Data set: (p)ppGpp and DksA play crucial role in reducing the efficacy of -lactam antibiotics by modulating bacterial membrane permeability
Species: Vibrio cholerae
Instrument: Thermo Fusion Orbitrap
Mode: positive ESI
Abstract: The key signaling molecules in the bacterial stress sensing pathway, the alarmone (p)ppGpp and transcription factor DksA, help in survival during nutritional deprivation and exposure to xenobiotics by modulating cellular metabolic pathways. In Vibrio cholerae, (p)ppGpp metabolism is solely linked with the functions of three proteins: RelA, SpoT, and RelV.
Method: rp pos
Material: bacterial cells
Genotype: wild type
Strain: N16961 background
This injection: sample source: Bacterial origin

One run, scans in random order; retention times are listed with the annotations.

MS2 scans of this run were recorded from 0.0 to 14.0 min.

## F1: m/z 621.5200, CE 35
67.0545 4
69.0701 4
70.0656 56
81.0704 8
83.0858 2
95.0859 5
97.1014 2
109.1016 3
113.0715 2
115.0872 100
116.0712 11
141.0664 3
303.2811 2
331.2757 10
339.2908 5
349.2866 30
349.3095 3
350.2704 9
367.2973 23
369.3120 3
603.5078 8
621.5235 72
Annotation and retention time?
Ion C37H69N2O5+, likely [M+H]+ of C37H68N2O5; structure open. Observed at 10.83 min.
Peaks:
621.5235 = C37H69N2O5+ (precursor)
367.2973 = C21H39N2O3+
350.2704 = C21H36NO3+
349.2866 = C21H37N2O2+
339.2908 = C21H39O3+
331.2757 = C21H35N2O+
116.0712 = C5H10NO2+
115.0872 = C5H11N2O+
95.0859 = C7H11+
81.0704 = C6H9+
70.0656 = C4H8N+
69.0701 = C5H9+
Chance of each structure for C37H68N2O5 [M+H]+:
0.49 CCCCCCC=CCCCCCCCC(=O)OC(C=CCCCCCC)CCCCCCC(=O)NC(CCCN)C(=O)O
0.51 something else

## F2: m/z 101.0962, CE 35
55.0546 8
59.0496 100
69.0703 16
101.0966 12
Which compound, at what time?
Ion C6H13O+, likely [M+H]+ of C6H12O; structure open. Likely class: Organooxygen compounds. Observed at 11.51 min.
Peaks:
101.0966 = C6H13O+ (precursor)
69.0703 = C5H9+ loss of CH4O
59.0496 = C3H7O+ loss of C3H6
55.0546 = C4H7+ loss of C2H6O
Chance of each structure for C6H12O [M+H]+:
0.30 Methyl isobutyl ketone, CC(=O)CC(C)C
0.21 1-methoxypent-1-ene, CCCC=COC
0.07 1-methoxy-3-methylbut-1-ene, COC=CC(C)C
0.42 something else

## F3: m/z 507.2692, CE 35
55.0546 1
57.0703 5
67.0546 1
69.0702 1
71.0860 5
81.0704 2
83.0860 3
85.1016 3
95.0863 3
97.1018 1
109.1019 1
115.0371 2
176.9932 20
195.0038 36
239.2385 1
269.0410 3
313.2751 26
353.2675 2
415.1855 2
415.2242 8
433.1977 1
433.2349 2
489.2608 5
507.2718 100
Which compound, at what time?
[M+Na]+ of LPG 16:0, C22H45O9P. Observed at 11.25 min.
Peaks:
507.2718 = C22H45NaO9P+ (precursor)
489.2608 = C22H43NaO8P+ loss of H2O
433.2349 = C19H39NaO7P+ loss of C3H6O2
415.2242 = C19H37NaO6P+ loss of C3H8O3
353.2675 = C19H38NaO4+ loss of C3H7O5P
313.2751 = C19H37O3+ loss of C3H8NaO6P
269.0410 = C6H15NaO8P+
195.0038 = C3H9NaO6P+
176.9932 = C3H7NaO5P+
115.0371 = C3H8NaO3+
95.0863 = C7H11+
85.1016 = C6H13+
83.0860 = C6H11+
81.0704 = C6H9+
71.0860 = C5H11+
57.0703 = C4H9+

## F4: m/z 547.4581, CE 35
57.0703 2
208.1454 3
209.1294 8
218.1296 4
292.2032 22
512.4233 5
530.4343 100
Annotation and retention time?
Ion formula probably C32H59N4O3+. Observed at 11.60 min.
Peaks:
530.4343 = C32H56N3O3+ loss of NH3
512.4233 = C32H54N3O2+ loss of H2O + NH3
292.2032 = C16H26N3O2+
218.1296 = C12H16N3O+
209.1294 = C11H17N2O2+

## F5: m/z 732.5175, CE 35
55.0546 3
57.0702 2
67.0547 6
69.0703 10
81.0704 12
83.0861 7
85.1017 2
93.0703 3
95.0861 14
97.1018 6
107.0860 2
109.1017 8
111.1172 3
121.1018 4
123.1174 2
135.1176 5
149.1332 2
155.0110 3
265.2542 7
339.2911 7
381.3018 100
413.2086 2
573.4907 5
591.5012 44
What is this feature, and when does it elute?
The ion is C39H75NO9P+. Likely class: Glycerophospholipids. Observed at 11.43 min.
Peaks:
591.5012 = C37H67O5+ loss of C2H8NO4P
573.4907 = C37H65O4+ loss of C2H10NO5P
381.3018 = C23H41O4+
339.2911 = C21H39O3+
265.2542 = C18H33O+
135.1176 = C10H15+
121.1018 = C9H13+
109.1017 = C8H13+
97.1018 = C7H13+
95.0861 = C7H11+
83.0861 = C6H11+
81.0704 = C6H9+
69.0703 = C5H9+
67.0547 = C5H7+

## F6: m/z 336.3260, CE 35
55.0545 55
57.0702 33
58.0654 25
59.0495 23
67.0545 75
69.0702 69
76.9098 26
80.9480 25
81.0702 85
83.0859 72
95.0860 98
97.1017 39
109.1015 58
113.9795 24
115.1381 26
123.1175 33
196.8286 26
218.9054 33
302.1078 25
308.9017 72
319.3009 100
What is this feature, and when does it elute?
The ion is C22H42NO+. Observed at 11.54 min.
Peaks:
319.3009 = C22H39O+ loss of NH3
123.1175 = C9H15+
109.1015 = C8H13+
97.1017 = C7H13+
95.0860 = C7H11+
83.0859 = C6H11+
81.0702 = C6H9+
69.0702 = C5H9+
67.0545 = C5H7+
59.0495 = C3H7O+
58.0654 = C3H8N+
57.0702 = C4H9+
55.0545 = C4H7+

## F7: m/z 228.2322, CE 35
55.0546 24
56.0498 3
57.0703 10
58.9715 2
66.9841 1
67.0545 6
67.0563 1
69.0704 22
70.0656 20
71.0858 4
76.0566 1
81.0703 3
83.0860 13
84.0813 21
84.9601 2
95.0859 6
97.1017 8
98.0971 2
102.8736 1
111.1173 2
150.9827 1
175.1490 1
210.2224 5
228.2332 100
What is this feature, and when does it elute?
Ion C14H30NO+, likely [M+H]+ of C14H29NO; structure open. Observed at 11.63 min.
Peaks:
228.2332 = C14H30NO+ (precursor)
210.2224 = C14H28N+ loss of H2O
111.1173 = C8H15+ loss of C6H15NO
98.0971 = C6H12N+ loss of C8H18O
97.1017 = C7H13+ loss of C7H17NO
95.0859 = C7H11+ loss of C7H19NO
84.0813 = C5H10N+ loss of C9H20O
83.0860 = C6H11+ loss of C8H19NO
81.0703 = C6H9+ loss of C8H21NO
71.0858 = C5H11+ loss of C9H19NO
70.0656 = C4H8N+ loss of C10H22O
69.0704 = C5H9+ loss of C9H21NO
67.0545 = C5H7+ loss of C9H23NO
57.0703 = C4H9+ loss of C10H21NO
56.0498 = C3H6N+ loss of C11H24O
55.0546 = C4H7+ loss of C10H23NO

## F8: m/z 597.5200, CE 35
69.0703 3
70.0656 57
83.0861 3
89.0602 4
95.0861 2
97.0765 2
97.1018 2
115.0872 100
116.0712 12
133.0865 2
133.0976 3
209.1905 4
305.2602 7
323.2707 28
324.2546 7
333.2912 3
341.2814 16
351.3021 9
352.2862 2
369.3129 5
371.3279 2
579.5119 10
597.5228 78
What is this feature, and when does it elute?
Ion C35H69N2O5+, likely [M+H]+ of C35H68N2O5; structure open. Likely class: Carboxylic acids and derivatives. Observed at 11.30 min.
Peaks:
597.5228 = C35H69N2O5+ (precursor)
579.5119 = C35H67N2O4+ loss of H2O
369.3129 = C21H41N2O3+
351.3021 = C21H39N2O2+
341.2814 = C19H37N2O3+
324.2546 = C19H34NO3+
323.2707 = C19H35N2O2+
305.2602 = C19H33N2O+
116.0712 = C5H10NO2+
115.0872 = C5H11N2O+
70.0656 = C4H8N+
Chance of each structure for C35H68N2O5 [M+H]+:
0.17 CCCCCCCCCCCCCCCC(=O)OC(CCCCCCCCCCC)CC(=O)NC(CCCN)C(=O)O (in silico)
0.13 CCCCCCCCCCCCCCCC(=O)OC(CCCCCC)CCCCCCC(=O)NC(CCCN)C(=O)O
0.70 something else

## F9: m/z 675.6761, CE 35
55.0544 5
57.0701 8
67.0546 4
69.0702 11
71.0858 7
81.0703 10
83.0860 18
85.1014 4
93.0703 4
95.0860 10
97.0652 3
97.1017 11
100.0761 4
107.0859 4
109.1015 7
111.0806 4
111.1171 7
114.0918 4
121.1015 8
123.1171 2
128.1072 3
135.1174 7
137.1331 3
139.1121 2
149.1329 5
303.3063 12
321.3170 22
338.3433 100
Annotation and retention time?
The ion is C44H87N2O2+. Observed at 11.13 min.
Peaks:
338.3433 = C22H44NO+
321.3170 = C22H41O+
303.3063 = C22H39+
149.1329 = C11H17+
135.1174 = C10H15+
121.1015 = C9H13+
114.0918 = C6H12NO+
111.1171 = C8H15+
109.1015 = C8H13+
107.0859 = C8H11+
100.0761 = C5H10NO+
97.1017 = C7H13+
95.0860 = C7H11+
83.0860 = C6H11+
81.0703 = C6H9+
71.0858 = C5H11+
69.0702 = C5H9+
67.0546 = C5H7+
57.0701 = C4H9+
55.0544 = C4H7+

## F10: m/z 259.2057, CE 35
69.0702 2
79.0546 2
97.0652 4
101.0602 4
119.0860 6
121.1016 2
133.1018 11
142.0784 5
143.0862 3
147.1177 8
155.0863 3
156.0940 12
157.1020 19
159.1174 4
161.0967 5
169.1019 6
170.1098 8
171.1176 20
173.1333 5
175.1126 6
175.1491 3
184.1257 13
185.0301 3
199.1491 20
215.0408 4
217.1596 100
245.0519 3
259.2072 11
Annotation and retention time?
Ion formula probably C18H27O+. Observed at 10.71 min.
Peaks:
259.2072 = C18H27O+ (precursor)
217.1596 = C15H21O+ loss of C3H6
199.1491 = C15H19+ loss of C3H8O
184.1257 = C14H16+•
175.1126 = C12H15O+ loss of C6H12
173.1333 = C13H17+ loss of C5H10O
171.1176 = C13H15+ loss of C5H12O
161.0967 = C11H13O+ loss of C7H14
157.1020 = C12H13+ loss of C6H14O
156.0940 = C12H12+•
147.1177 = C11H15+ loss of C7H12O
133.1018 = C10H13+ loss of C8H14O
119.0860 = C9H11+ loss of C9H16O
97.0652 = C6H9O+ loss of C12H18

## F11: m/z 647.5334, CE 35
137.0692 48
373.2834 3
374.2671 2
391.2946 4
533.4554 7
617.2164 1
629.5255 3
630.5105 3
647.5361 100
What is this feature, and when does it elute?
Ion C37H72N2NaO5+, likely [M+Na]+ of C37H72N2O5; structure open. Observed at 11.49 min.
Peaks:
647.5361 = C37H72N2NaO5+ (precursor)
630.5105 = C37H69NNaO5+ loss of NH3
629.5255 = C37H70N2NaO4+ loss of H2O
533.4554 = C32H62NaO4+ loss of C5H10N2O
391.2946 = C21H40N2NaO3+
374.2671 = C21H37NNaO3+
373.2834 = C21H38N2NaO2+
137.0692 = C5H10N2NaO+
Chance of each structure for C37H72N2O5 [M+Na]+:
0.30 Ornithine-containing lipid, CC(C)CCCCCCCCCCCC(=O)OC(CCCCCCCCCCCC(C)C)CC(=O)NC(CCCN)C(=O)O
0.04 NAOrn 15:0/17:0, CCCCCCCCCCCCCCC(=O)OC(CCCCCCCC)CCCCCCCC(=O)NC(CCCN)C(=O)O
0.66 something else

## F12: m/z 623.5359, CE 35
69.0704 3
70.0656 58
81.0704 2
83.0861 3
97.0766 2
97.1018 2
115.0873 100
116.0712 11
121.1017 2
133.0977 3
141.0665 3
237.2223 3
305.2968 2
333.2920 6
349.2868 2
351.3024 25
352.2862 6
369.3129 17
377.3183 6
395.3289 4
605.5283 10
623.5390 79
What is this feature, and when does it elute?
Ion C37H71N2O5+, likely [M+H]+ of C37H70N2O5; structure open. Observed at 11.64 min.
Peaks:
623.5390 = C37H71N2O5+ (precursor)
605.5283 = C37H69N2O4+ loss of H2O
377.3183 = C23H41N2O2+
369.3129 = C21H41N2O3+
352.2862 = C21H38NO3+
351.3024 = C21H39N2O2+
333.2920 = C21H37N2O+
116.0712 = C5H10NO2+
115.0873 = C5H11N2O+
70.0656 = C4H8N+
Chance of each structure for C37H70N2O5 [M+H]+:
0.12 CCCCCCC=CCCCCCCCC(=O)OC(CCCCCCCCCCCCC)CC(=O)NC(CCCN)C(=O)O (in silico)
0.10 CCCCCCC=CCCCCCCCC(=O)OC(CCCCCCCC)CCCCCCC(=O)NC(CCCN)C(=O)O
0.03 CCCCCCC=CCCCCCCCC(=O)OC(CCCCCCC)CCCCCCCC(=O)NC(CCCN)C(=O)O (in silico)
0.75 something else
